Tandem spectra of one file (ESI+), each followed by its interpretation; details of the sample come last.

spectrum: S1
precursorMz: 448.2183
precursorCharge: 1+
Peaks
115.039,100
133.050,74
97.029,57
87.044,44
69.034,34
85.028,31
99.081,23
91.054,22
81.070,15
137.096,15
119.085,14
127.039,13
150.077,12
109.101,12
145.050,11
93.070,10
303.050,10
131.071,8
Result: Likely formula C20H30O10 ([M+NH4]+, ion C20H34NO10+). Estimated probability 0.99. RT = 183 s.
Fragment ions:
  150.077 C5H12NO4+
  145.050 C6H9O4+
  137.096 C9H13O+
  133.050 C5H9O4+
  131.071 C6H11O3+
  127.039 C6H7O3+
  119.085 C9H11+
  115.039 C5H7O3+
  109.101 C8H13+
  99.081 C6H11O+
  97.029 C5H5O2+
  93.070 C7H9+
  91.054 C7H7+
  87.044 C4H7O2+
  85.028 C4H5O2+
  81.070 C6H9+
  69.034 C4H5O+
Ranked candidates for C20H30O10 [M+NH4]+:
  CCCC#CC#CCCOC1OC(COC2OCC(O)(CO)C2O)C(O)C(O)C1O (in silico) (9%)
  OCC1(O)COC(OCC2OC(OCCCc3ccccc3)C(O)C(O)C2O)C1O (in silico) (3%)
  other (88%)

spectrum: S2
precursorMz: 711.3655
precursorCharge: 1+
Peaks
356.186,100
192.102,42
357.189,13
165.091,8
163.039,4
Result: The ion is C42H51N2O8+. Class: Protoberberine alkaloids and derivatives. Estimated probability 0.98. RT = 183 s.
Fragment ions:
  356.186 C21H26NO4+
  192.102 C11H14NO2+
  165.091 C10H13O2+

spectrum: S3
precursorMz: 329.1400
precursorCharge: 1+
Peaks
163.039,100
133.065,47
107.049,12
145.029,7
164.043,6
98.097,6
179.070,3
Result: Likely formula C19H20O5 ([M+H]+, ion C19H21O5+). Class: Diarylheptanoids. Estimated probability 0.99. RT = 183 s.
Fragment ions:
  163.039 C9H7O3+
  145.029 C9H5O2+
  133.065 C9H9O+
  107.049 C7H7O+
Ranked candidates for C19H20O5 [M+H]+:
  O=C(C=Cc1ccc(O)c(O)c1)CC(O)CCc1ccc(O)cc1 (49%)
  other (51%)

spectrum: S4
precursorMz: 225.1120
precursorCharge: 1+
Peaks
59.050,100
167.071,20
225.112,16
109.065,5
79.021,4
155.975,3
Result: The ion is C12H17O4+. Estimated probability 0.97. RT = 184 s.
Fragment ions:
  225.112 C12H17O4+ (precursor)
  167.071 C9H11O3+
  109.065 C7H9O+
  59.050 C3H7O+

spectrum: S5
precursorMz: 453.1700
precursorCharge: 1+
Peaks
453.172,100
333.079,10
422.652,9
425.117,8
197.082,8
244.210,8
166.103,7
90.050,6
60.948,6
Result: No annotation. RT = 188 s

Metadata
Acquired on: Q-Exactive plus
Run details: method: MS1 resolution 35K, TOP4; run type: standard; dose: concentration level 1; material: NIH standard mixture
Dataset: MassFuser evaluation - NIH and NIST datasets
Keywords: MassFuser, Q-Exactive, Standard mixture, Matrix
